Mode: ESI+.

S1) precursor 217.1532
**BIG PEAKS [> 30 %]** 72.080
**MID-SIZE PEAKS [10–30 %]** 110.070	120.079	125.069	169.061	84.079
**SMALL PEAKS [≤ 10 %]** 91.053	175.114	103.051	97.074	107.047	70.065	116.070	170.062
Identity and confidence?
C10H21N2O3+; most likely C10H20N2O3 as [M+H]+. No structure assigned. Likely class: Carboxylic acids and derivatives. It comes off at 0.4 min.
Peaks:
- 116.070 C5H10NO2+ (loss of C5H11NO)
- 107.047 C7H7O+ (loss of C3H14N2O2)
- 97.074 C5H9N2+ (loss of C5H12O3)
- 91.053 C7H7+ (loss of C3H14N2O3)
- 84.079 C5H10N+ (loss of C5H11NO3)
- 72.080 C4H10N+ (loss of C6H11NO3)
- 70.065 C4H8N+ (loss of C6H13NO3)

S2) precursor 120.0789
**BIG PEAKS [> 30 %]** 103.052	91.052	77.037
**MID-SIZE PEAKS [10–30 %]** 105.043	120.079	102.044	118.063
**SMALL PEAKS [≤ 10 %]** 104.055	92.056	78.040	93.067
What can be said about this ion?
Ion formula C8H10N+; adduct and structure open. May be an in-source fragment. It comes off at 0.5 min.
Peaks:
- 103.052 C8H7+ (loss of NH3)
- 91.052 C7H7+ (loss of CH3N)
- 77.037 C6H5+ (loss of C2H5N)

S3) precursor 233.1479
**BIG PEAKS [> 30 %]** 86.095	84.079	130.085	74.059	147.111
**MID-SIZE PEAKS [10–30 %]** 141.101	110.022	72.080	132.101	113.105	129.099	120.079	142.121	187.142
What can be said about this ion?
C10H21N2O4+; most likely C10H20N2O4 as [M+H]+. No structure assigned. Likely class: Carboxylic acids and derivatives. It comes off at 0.6 min.
Ranked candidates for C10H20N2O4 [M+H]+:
- Thr-Ile, CCC(C)C(NC(=O)C(N)C(C)O)C(=O)O 0.17
- Threonylleucine, CC(C)CC(NC(=O)C(N)C(C)O)C(=O)O 0.06
- not listed 0.77
Peaks:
- 187.142 C9H19N2O2+ (loss of CH2O2)
- 147.111 C6H15N2O2+ (loss of C4H6O2)
- 142.121 C8H16NO+ (loss of C2H5NO3)
- 141.101 C7H13N2O+ (loss of C3H8O3)
- 132.101 C6H14NO2+ (loss of C4H7NO2)
- 130.085 C6H12NO2+ (loss of C4H9NO2)
- 113.105 C6H13N2+ (loss of C4H8O4)
- 110.022 C5H4NO2+ (loss of C5H17NO2)
- 86.095 C5H12N+ (loss of C5H9NO4)
- 84.079 C5H10N+ (loss of C5H11NO4)
- 74.059 C3H8NO+ (loss of C7H13NO3)
- 72.080 C4H10N+ (loss of C6H11NO4)

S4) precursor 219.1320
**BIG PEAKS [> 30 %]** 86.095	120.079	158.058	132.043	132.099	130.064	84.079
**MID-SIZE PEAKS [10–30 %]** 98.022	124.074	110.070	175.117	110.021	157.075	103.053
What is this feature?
C9H19N2O4+; most likely C9H18N2O4 as [M+H]+. No structure assigned. It comes off at 0.6 min.
Ranked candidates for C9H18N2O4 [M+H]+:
- Serylleucine, CC(C)CC(NC(=O)C(N)CO)C(=O)O 0.18
- Ser-Ile, CCC(C)C(NC(=O)C(N)CO)C(=O)O 0.06
- Leu-Ser, CC(C)CC(N)C(=O)NC(CO)C(=O)O 0.03
- not listed 0.73
Peaks:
- 130.064 C9H8N+ (loss of H11NO4)
- 124.074 C7H10NO+ (loss of C2H9NO3)
- 110.021 C5H4NO2+ (loss of C4H15NO2)
- 103.053 C8H7+ (loss of CH12N2O4)
- 98.022 C4H4NO2+ (loss of C5H15NO2)
- 86.095 C5H12N+ (loss of C4H7NO4)
- 84.079 C5H10N+ (loss of C4H9NO4)

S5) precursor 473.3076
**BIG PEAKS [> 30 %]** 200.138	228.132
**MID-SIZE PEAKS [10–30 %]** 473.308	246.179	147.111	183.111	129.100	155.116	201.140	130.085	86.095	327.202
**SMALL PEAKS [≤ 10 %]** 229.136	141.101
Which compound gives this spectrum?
C21H41N6O6+; most likely C21H40N6O6 as [M+H]+. No structure assigned. Likely class: Polypeptides. It comes off at 0.6 min.
Ranked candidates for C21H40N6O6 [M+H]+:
- CC(C)CC(NC(=O)C(N)CC(N)=O)C(=O)NC(C(=O)NC(CCCCN)C(=O)O)C(C)C (in silico) 0.08
- CCC(C)C(NC(=O)C(N)CC(N)=O)C(=O)NC(C(=O)NC(CCCCN)C(=O)O)C(C)C (in silico) 0.06
- not listed 0.86
Peaks:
- 473.308 C21H41N6O6+ (precursor)
- 246.179 C11H24N3O3+
- 228.132 C10H18N3O3+
- 200.138 C9H18N3O2+
- 183.111 C9H15N2O2+
- 155.116 C8H15N2O+
- 147.111 C6H15N2O2+
- 141.101 C7H13N2O+
- 130.085 C6H12NO2+
- 86.095 C5H12N+

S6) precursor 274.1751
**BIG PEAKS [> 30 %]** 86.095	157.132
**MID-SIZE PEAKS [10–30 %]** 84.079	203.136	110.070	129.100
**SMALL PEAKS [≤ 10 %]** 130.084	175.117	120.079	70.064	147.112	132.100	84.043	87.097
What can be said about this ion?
C12H24N3O4+; most likely C12H23N3O4 as [M+H]+. No structure assigned. It comes off at 0.6 min.
Ranked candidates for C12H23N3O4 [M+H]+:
- Ile-Ala-Ala, CCC(C)C(N)C(=O)NC(C)C(=O)NC(C)C(=O)O 0.15
- Leu-Ala-Ala, CC(C)CC(N)C(=O)NC(C)C(=O)NC(C)C(=O)O 0.11
- not listed 0.74
Peaks:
- 203.136 C9H19N2O3+ (loss of C3H5NO)
- 157.132 C8H17N2O+ (loss of C4H7NO3)
- 147.112 C6H15N2O2+ (loss of C6H9NO2)
- 132.100 C6H14NO2+ (loss of C6H10N2O2)
- 130.084 C6H12NO2+ (loss of C6H12N2O2)
- 110.070 C5H8N3+ (loss of C7H16O4)
- 86.095 C5H12N+ (loss of C7H12N2O4)
- 84.079 C5H10N+ (loss of C7H14N2O4)
- 84.043 C4H6NO+ (loss of C8H18N2O3)
- 70.064 C4H8N+

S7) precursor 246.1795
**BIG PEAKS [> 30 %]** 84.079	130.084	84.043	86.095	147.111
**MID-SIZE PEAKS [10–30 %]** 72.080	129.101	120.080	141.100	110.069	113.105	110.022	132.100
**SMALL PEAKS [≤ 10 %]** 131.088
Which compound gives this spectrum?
C11H24N3O3+; most likely C11H23N3O3 as [M+H]+. No structure assigned. It comes off at 0.6 min.
Ranked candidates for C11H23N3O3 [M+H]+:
- Valyllysine, CC(C)C(N)C(=O)NC(CCCCN)C(=O)O 0.34
- Lysylvaline, CC(C)C(NC(=O)C(N)CCCCN)C(=O)O 0.06
- not listed 0.60
Peaks:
- 147.111 C6H15N2O2+ (loss of C5H9NO)
- 141.100 C7H13N2O+ (loss of C4H11NO2)
- 132.100 C6H14NO2+ (loss of C5H10N2O)
- 130.084 C6H12NO2+ (loss of C5H12N2O)
- 113.105 C6H13N2+ (loss of C5H11NO3)
- 110.069 C5H8N3+ (loss of C6H16O3)
- 110.022 C5H4NO2+ (loss of C6H20N2O)
- 86.095 C5H12N+ (loss of C6H12N2O3)
- 84.079 C5H10N+ (loss of C6H14N2O3)
- 84.043 C4H6NO+ (loss of C7H18N2O2)
- 72.080 C4H10N+ (loss of C7H14N2O3)

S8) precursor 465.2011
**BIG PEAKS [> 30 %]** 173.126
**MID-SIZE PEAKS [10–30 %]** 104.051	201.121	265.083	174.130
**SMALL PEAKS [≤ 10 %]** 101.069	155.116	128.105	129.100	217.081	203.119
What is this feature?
C18H33N4O8S+; most likely C18H32N4O8S as [M+H]+. No structure assigned. It comes off at 0.7 min.
Ranked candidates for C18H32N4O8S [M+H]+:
- CSCCC(NC(=O)C(NC(=O)C(N)C(C)O)C(C)C)C(=O)NC(CC(=O)O)C(=O)O (in silico) 0.19
- not listed 0.81
Peaks:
- 265.083 C9H17N2O5S+
- 217.081 C8H13N2O5+
- 201.121 C9H17N2O3+
- 173.126 C8H17N2O2+
- 155.116 C8H15N2O+
- 104.051 C4H10NS+
- 101.069 C4H9N2O+

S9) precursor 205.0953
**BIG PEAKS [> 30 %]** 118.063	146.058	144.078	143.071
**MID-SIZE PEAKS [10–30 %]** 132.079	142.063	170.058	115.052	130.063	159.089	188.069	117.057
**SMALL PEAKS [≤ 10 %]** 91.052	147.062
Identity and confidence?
Neutral formula C11H12N2O2 ([M+H]+); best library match Tryptophan, SMILES NC(Cc1c[nH]c2ccccc12)C(=O)O. It comes off at 0.8 min.
Peaks:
- 188.069 C11H10NO2+ (loss of NH3)
- 170.058 C11H8NO+ (loss of H2O + NH3)
- 159.089 C10H11N2+ tryptophan immonium
- 146.058 C9H8NO+ (loss of C2H5NO)
- 144.078 C10H10N+ (loss of CH3NO2)
- 142.063 C10H8N+ (loss of CH5NO2)
- 132.079 C9H10N+ (*Cc1c[nH]c2ccccc12)
- 130.063 C9H8N+ indolylmethyl (quinolinium)
- 118.063 C8H8N+ (*c1c[nH]c2ccccc12)
- 115.052 C9H7+ (loss of C2H6N2O2)
- 91.052 C7H7+ (loss of C4H6N2O2)

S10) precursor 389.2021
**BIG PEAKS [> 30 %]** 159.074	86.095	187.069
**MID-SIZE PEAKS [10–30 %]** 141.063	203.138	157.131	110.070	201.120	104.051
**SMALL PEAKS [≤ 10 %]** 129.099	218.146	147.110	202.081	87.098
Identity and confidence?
C16H29N4O7+; most likely C16H28N4O7 as [M+H]+. No structure assigned. It comes off at 0.8 min.
Peaks:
- 218.146 C9H20N3O3+ (loss of C7H9NO4)
- 203.138 C9H19N2O3+ (loss of C7H10N2O4)
- 202.081 C7H12N3O4+ (loss of C9H17NO3)
- 201.120 C9H17N2O3+ (loss of C7H12N2O4)
- 187.069 C7H11N2O4+
- 159.074 C6H11N2O3+
- 157.131 C8H17N2O+
- 147.110 C6H15N2O2+
- 141.063 C6H9N2O2+
- 110.070 C5H8N3+
- 86.095 C5H12N+

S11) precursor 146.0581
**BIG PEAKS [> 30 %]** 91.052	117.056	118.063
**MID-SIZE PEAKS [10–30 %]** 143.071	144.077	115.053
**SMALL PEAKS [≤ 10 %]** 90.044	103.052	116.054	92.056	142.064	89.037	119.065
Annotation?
Ion formula C9H8NO+; adduct and structure open. Likely class: Indoles and derivatives. It comes off at 0.9 min.
Peaks:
- 118.063 C8H8N+ (loss of CO)
- 103.052 C8H7+ (loss of HNCO)
- 91.052 C7H7+ (loss of C2HNO)
- 89.037 C7H5+ (loss of C2H3NO)

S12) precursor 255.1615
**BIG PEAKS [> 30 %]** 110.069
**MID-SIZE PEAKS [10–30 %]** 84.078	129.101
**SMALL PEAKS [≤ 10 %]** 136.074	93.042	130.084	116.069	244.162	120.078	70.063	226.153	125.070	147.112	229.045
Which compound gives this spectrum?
Unassigned. It comes off at 1.0 min.

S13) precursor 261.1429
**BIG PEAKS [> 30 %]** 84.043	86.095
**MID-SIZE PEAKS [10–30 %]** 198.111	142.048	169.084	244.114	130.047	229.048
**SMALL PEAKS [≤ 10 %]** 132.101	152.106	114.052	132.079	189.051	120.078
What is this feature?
[M+H]+ of C11H20N2O5. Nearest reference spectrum gamma-Glutamylleucine, NC(CCC(O)=NC(CC(C)C)C(=O)O)C(=O)O; the fit is partial, so an isomer is as likely. Compound class: Organic acids and derivatives / Carboxylic acids and derivatives. It comes off at 1.0 min.
Peaks:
- 244.114 C11H18NO5+ (loss of NH3)
- 198.111 C10H16NO3+ (loss of CH5NO2)
- 152.106 C9H14NO+ (loss of C2H7NO4)
- 142.048 C6H8NO3+ (loss of C5H13NO2)
- 132.101 C6H14NO2+ (loss of C5H7NO3)
- 130.047 C5H8NO3+ (loss of C6H13NO2)
- 86.095 C5H12N+ (loss of C6H9NO5)
- 84.043 C4H6NO+ (loss of C7H15NO4)

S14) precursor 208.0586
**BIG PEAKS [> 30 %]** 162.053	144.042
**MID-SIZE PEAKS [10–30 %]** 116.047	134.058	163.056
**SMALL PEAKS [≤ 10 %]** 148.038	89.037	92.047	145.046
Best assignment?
C10H10NO4+; most likely C10H9NO4 as [M+H]+. No structure assigned. Likely class: Indoles and derivatives. It comes off at 1.5 min.
Ranked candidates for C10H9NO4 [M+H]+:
- 2-(7-hydroxy-2-oxo-1,3-dihydroindol-3-yl)acetic acid, O=C(O)CC1C(=O)Nc2c(O)cccc21 0.14
- 2-(6-hydroxy-2-oxo-1,3-dihydroindol-3-yl)acetic acid, O=C(O)CC1C(=O)Nc2cc(O)ccc21 0.05
- 2-(5-hydroxy-2-oxo-1,3-dihydroindol-3-yl)acetic acid, O=C(O)CC1C(=O)Nc2ccc(O)cc21 (in silico) 0.03
- not listed 0.78
Peaks:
- 162.053 C9H8NO2+ (loss of CH2O2)
- 148.038 C8H6NO2+ (loss of C2H4O2)
- 144.042 C9H6NO+ (loss of CH2O2 + H2O)
- 134.058 C8H8NO+ (loss of C2H2O3)
- 116.047 C8H6N+ (loss of C2H4O4)
- 89.037 C7H5+ (loss of C3H5NO4)

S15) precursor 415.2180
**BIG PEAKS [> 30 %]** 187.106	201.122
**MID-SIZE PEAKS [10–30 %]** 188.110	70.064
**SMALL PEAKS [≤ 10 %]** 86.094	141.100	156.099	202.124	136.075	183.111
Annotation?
C18H31N4O7+; most likely C18H30N4O7 as [M+H]+. No structure assigned. Likely class: Polypeptides. It comes off at 1.6 min.
Ranked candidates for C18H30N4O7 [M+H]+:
- CCC(C)C(NC(=O)C(N)CC(=O)O)C(=O)N1CCCC1C(=O)NC(C)C(=O)O (in silico) 0.08
- CC(C)CC(NC(=O)C(N)CC(=O)O)C(=O)N1CCCC1C(=O)NC(C)C(=O)O (in silico) 0.04
- not listed 0.88
Peaks:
- 201.122 C9H17N2O3+
- 187.106 C8H15N2O3+
- 141.100 C7H13N2O+
- 86.094 C5H12N+
- 70.064 C4H8N+

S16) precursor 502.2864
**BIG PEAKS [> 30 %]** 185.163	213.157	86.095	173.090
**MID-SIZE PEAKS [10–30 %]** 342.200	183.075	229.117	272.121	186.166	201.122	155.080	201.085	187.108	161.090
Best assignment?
C22H40N5O8+; most likely C22H39N5O8 as [M+H]+. No structure assigned. It comes off at 1.6 min.
Peaks:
- 229.117 C10H17N2O4+
- 213.157 C11H21N2O2+
- 201.122 C9H17N2O3+
- 201.085 C8H13N2O4+
- 185.163 C10H21N2O+
- 183.075 C8H11N2O3+
- 173.090 C7H13N2O3+
- 161.090 C6H13N2O3+
- 155.080 C7H11N2O2+
- 86.095 C5H12N+

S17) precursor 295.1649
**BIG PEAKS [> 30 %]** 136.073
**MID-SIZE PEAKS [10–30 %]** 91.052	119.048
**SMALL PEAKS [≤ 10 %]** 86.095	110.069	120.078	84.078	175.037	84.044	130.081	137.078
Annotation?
Putatively H-Tyr-Leu-OH (C15H22N2O4, [M+H]+): CC(C)CC(NC(=O)C(N)Cc1ccc(O)cc1)C(=O)O Ambiguous: H-Tyr-Ile-OH (CCC(C)C(NC(=O)C(N)Cc1ccc(O)cc1)C(=O)O) fits too. Belongs to Organic acids and derivatives / Carboxylic acids and derivatives. It comes off at 1.9 min.
Peaks:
- 119.048 C8H7O+ (loss of C7H16N2O3)
- 91.052 C7H7+
- 86.095 C5H12N+
- 84.078 C5H10N+
- 84.044 C4H6NO+

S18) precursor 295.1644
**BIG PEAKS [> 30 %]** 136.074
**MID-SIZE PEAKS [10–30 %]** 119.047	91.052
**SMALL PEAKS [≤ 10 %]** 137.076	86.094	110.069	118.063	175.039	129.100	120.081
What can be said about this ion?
[M+H]+ of C15H22N2O4: H-Tyr-Leu-OH, CC(C)CC(NC(=O)C(N)Cc1ccc(O)cc1)C(=O)O, or an isomer much like it. Likely class: Carboxylic acids and derivatives. It comes off at 1.9 min.
Ranked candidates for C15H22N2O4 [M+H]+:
- H-Tyr-Leu-OH, CC(C)CC(NC(=O)C(N)Cc1ccc(O)cc1)C(=O)O 0.40
- H-Tyr-Ile-OH, CCC(C)C(NC(=O)C(N)Cc1ccc(O)cc1)C(=O)O 0.09
- not listed 0.51
Peaks:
- 119.047 C8H7O+ (loss of C7H16N2O3)
- 118.063 C8H8N+ (loss of C7H15NO4)
- 91.052 C7H7+
- 86.094 C5H12N+

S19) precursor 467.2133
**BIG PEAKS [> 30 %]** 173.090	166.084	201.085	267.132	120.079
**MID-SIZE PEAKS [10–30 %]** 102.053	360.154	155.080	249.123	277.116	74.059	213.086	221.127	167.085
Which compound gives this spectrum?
C21H31N4O8+; most likely C21H30N4O8 as [M+H]+. No structure assigned. It comes off at 2.0 min.
Ranked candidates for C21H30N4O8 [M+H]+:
- CC(N)C(=O)NC(CCC(=O)O)C(=O)NC(C(=O)NC(Cc1ccccc1)C(=O)O)C(C)O 0.22
- not listed 0.78
Peaks:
- 360.154 C18H22N3O5+ (loss of C3H9NO3)
- 277.116 C14H17N2O4+ (loss of C7H14N2O4)
- 267.132 C13H19N2O4+
- 221.127 C12H17N2O2+
- 213.086 C9H13N2O4+
- 201.085 C8H13N2O4+
- 173.090 C7H13N2O3+
- 166.084 C9H12NO2+
- 155.080 C7H11N2O2+
- 74.059 C3H8NO+

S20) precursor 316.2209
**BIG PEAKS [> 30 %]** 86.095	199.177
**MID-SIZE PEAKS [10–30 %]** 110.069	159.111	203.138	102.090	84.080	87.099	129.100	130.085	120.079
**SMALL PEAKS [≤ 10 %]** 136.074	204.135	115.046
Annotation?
C15H30N3O4+; most likely C15H29N3O4 as [M+H]+. No structure assigned. It comes off at 2.2 min.
Ranked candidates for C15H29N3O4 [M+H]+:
- Leu-Leu-Ala, CC(C)CC(N)C(=O)NC(CC(C)C)C(=O)NC(C)C(=O)O 0.06
- Leu-Ala-Leu, CC(C)CC(N)C(=O)NC(C)C(=O)NC(CC(C)C)C(=O)O 0.05
- Leu-Ile-Ala, CCC(C)C(NC(=O)C(N)CC(C)C)C(=O)NC(C)C(=O)O 0.04
- not listed 0.85
Peaks:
- 203.138 C9H19N2O3+ (loss of C6H11NO)
- 199.177 C11H23N2O+ (loss of C4H7NO3)
- 159.111 C7H15N2O2+ (loss of C8H15NO2)
- 130.085 C6H12NO2+ (loss of C9H18N2O2)
- 110.069 C5H8N3+
- 102.090 C5H12NO+
- 86.095 C5H12N+
- 84.080 C5H10N+

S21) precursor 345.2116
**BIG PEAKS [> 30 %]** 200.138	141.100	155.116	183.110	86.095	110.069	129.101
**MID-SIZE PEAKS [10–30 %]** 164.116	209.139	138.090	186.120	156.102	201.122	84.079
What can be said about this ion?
C15H29N4O5+; most likely C15H28N4O5 as [M+H]+. No structure assigned. It comes off at 2.2 min.
Ranked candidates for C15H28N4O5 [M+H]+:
- Asn-Leu-Val, CC(C)CC(NC(=O)C(N)CC(N)=O)C(=O)NC(C(=O)O)C(C)C 0.15
- Asn-Ile-Val, CCC(C)C(NC(=O)C(N)CC(N)=O)C(=O)NC(C(=O)O)C(C)C 0.11
- not listed 0.74
Peaks:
- 201.122 C9H17N2O3+ (loss of C6H12N2O2)
- 200.138 C9H18N3O2+ (loss of C6H11NO3)
- 186.120 C8H16N3O2+ (loss of C7H13NO3)
- 183.110 C9H15N2O2+ (loss of C6H14N2O3)
- 164.116 C9H14N3+ (loss of C6H15NO5)
- 156.102 C8H14NO2+ (loss of C7H15N3O3)
- 155.116 C8H15N2O+ (loss of C7H14N2O4)
- 141.100 C7H13N2O+
- 138.090 C8H12NO+
- 110.069 C5H8N3+
- 86.095 C5H12N+
- 84.079 C5H10N+

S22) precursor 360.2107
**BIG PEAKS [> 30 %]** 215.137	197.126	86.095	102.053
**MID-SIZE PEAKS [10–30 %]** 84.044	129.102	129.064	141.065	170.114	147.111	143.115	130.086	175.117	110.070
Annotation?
C16H30N3O6+; most likely C16H29N3O6 as [M+H]+. No structure assigned. It comes off at 2.3 min.
Ranked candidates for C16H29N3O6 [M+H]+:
- Glu-Ile-Val, CCC(C)C(NC(=O)C(N)CCC(=O)O)C(=O)NC(C(=O)O)C(C)C 0.12
- Glu-Leu-Val, CC(C)CC(NC(=O)C(N)CCC(=O)O)C(=O)NC(C(=O)O)C(C)C 0.08
- not listed 0.80
Peaks:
- 215.137 C10H19N2O3+ (loss of C6H11NO3)
- 197.126 C10H17N2O2+ (loss of C6H13NO4)
- 147.111 C6H15N2O2+
- 143.115 C7H15N2O+
- 141.065 C6H9N2O2+
- 130.086 C6H12NO2+
- 129.064 C5H9N2O2+
- 110.070 C5H8N3+
- 102.053 C4H8NO2+
- 86.095 C5H12N+
- 84.044 C4H6NO+

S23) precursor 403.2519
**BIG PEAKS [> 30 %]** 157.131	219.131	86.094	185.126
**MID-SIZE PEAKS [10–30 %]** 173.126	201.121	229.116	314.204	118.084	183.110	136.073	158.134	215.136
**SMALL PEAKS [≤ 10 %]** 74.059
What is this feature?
C18H35N4O6+; most likely C18H34N4O6 as [M+H]+. No structure assigned. It comes off at 2.8 min.
Ranked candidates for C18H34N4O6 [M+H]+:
- CC(C)CC(NC(=O)C(C)N)C(=O)NC(C(=O)NC(C(=O)O)C(C)C)C(C)O (in silico) 0.08
- CCC(C)C(NC(=O)C(C)N)C(=O)NC(C(=O)NC(C(=O)O)C(C)C)C(C)O (in silico) 0.04
- not listed 0.88
Peaks:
- 314.204 C15H28N3O4+ (loss of C3H7NO2)
- 229.116 C10H17N2O4+ (loss of C8H18N2O2)
- 219.131 C9H19N2O4+ (loss of C9H16N2O2)
- 215.136 C10H19N2O3+ (loss of C8H16N2O3)
- 201.121 C9H17N2O3+
- 185.126 C9H17N2O2+
- 183.110 C9H15N2O2+
- 173.126 C8H17N2O2+
- 157.131 C8H17N2O+
- 86.094 C5H12N+
- 74.059 C3H8NO+

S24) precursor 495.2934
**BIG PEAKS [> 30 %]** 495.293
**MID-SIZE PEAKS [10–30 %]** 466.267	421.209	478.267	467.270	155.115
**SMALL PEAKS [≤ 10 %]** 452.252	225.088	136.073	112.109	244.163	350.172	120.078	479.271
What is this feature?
C28H39N4O4+; most likely C28H38N4O4 as [M+H]+. No structure assigned. It comes off at 2.8 min.
Ranked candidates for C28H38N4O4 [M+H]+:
- O=C1CC2NCCCNCCCCN(CCCN1)C(=O)CCc1ccc(O)c(c1)Oc1ccc2cc1 (in silico) 0.14
- O=C1CC2NCCCNCCCCN(CCCN1)C(=O)C(Cc1ccc(O)cc1)c1cc2ccc1O (in silico) 0.03
- not listed 0.83
Peaks:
- 495.293 C28H39N4O4+ (precursor)
- 478.267 C28H36N3O4+ (loss of NH3)
- 466.267 C27H36N3O4+ (loss of CH3N)
- 452.252 C26H34N3O4+ (loss of C2H5N)
- 421.209 C25H29N2O4+ (loss of C3H10N2)
- 350.172 C22H24NO3+ (loss of C6H15N3O)
- 244.163 C11H22N3O3+
- 225.088 C15H13O2+
- 155.115 C8H15N2O+
- 112.109 C7H14N+

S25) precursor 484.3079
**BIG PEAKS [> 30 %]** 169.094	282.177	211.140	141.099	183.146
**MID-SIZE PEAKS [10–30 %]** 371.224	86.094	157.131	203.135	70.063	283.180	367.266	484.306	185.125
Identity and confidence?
C23H42N5O6+; most likely C23H41N5O6 as [M+H]+. No structure assigned. Likely class: Polypeptides. It comes off at 3.1 min.
Peaks:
- 484.306 C23H42N5O6+ (precursor)
- 371.224 C17H31N4O5+ (loss of C6H11NO)
- 367.266 C19H35N4O3+ (loss of C4H7NO3)
- 86.094 C5H12N+
- 70.063 C4H8N+

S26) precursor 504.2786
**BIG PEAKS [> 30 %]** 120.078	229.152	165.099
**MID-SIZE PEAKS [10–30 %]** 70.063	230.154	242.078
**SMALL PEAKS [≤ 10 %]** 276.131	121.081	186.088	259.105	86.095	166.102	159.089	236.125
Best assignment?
Ion formula C25H38N5O6+; adduct and structure open. It comes off at 3.2 min.
Peaks:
- 259.105 C14H15N2O3+
- 242.078 C14H12NO3+
- 236.125 C13H18NO3+
- 229.152 C11H21N2O3+
- 159.089 C10H11N2+
- 86.095 C5H12N+
- 70.063 C4H8N+

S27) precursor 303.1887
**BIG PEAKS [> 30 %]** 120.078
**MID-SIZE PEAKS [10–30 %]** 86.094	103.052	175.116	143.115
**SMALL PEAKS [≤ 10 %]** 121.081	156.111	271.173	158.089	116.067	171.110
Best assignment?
Unassigned. It comes off at 3.3 min.

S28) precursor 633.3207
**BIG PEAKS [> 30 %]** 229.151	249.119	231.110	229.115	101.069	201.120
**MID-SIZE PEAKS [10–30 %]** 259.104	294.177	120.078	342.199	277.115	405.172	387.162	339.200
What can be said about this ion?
C30H45N6O9+; most likely C30H44N6O9 as [M+H]+. No structure assigned. It comes off at 3.3 min.
Peaks:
- 231.110 C13H15N2O2+

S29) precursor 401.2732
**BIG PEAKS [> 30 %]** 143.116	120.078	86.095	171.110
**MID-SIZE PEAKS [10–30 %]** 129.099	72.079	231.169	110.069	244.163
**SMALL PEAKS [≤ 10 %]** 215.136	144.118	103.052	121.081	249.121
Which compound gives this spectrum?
C19H37N4O5+; most likely C19H36N4O5 as [M+H]+. No structure assigned. It comes off at 3.5 min.
Peaks:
- 244.163 C11H22N3O3+ (loss of C8H15NO2)
- 231.169 C11H23N2O3+ (loss of C8H14N2O2)
- 215.136 C10H19N2O3+ (loss of C9H18N2O2)
- 171.110 C8H15N2O2+
- 143.116 C7H15N2O+
- 110.069 C5H8N3+
- 103.052 C8H7+
- 86.095 C5H12N+
- 72.079 C4H10N+

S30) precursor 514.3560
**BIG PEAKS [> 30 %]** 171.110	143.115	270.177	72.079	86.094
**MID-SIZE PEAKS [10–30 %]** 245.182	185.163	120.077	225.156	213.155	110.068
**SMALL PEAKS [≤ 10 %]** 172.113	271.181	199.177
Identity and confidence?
C25H48N5O6+; most likely C25H47N5O6 as [M+H]+. No structure assigned. It comes off at 3.9 min.
Peaks:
- 245.182 C12H25N2O3+
- 185.163 C10H21N2O+
- 86.094 C5H12N+
- 72.079 C4H10N+

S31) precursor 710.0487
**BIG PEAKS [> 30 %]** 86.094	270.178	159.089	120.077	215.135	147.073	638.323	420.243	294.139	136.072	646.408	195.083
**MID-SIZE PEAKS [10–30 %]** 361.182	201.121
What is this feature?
Unknown. It comes off at 4.0 min.

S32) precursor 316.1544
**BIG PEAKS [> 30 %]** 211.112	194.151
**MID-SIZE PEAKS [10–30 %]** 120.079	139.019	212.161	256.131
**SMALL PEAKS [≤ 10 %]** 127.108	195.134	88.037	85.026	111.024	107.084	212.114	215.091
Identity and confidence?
Not annotated. It comes off at 4.4 min.

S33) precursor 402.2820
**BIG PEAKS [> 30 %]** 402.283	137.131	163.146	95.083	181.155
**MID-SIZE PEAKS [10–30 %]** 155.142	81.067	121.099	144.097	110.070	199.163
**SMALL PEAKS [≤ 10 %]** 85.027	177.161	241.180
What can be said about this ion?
Ion formula C21H40NO6+; adduct and structure open. It comes off at 4.5 min.
Peaks:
- 402.283 C21H40NO6+ (precursor)
- 241.180 C14H25O3+ (loss of C7H15NO3)
- 181.155 C12H21O+
- 177.161 C13H21+
- 163.146 C12H19+
- 155.142 C10H19O+
- 137.131 C10H17+
- 121.099 C9H13+
- 95.083 C7H11+
- 85.027 C4H5O2+

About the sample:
Source: Mus musculus
MS platform: maXis
This injection: health: unhealthy (Salmonella infected); treatment: Salmonella infection; time: day 15; extract: 50% methanol; method: C18 reverse phase, positive ESI, Bruker maXis Impact; sex: female; material: feces
Project: SEED - Mouse Fecal Samples
Repository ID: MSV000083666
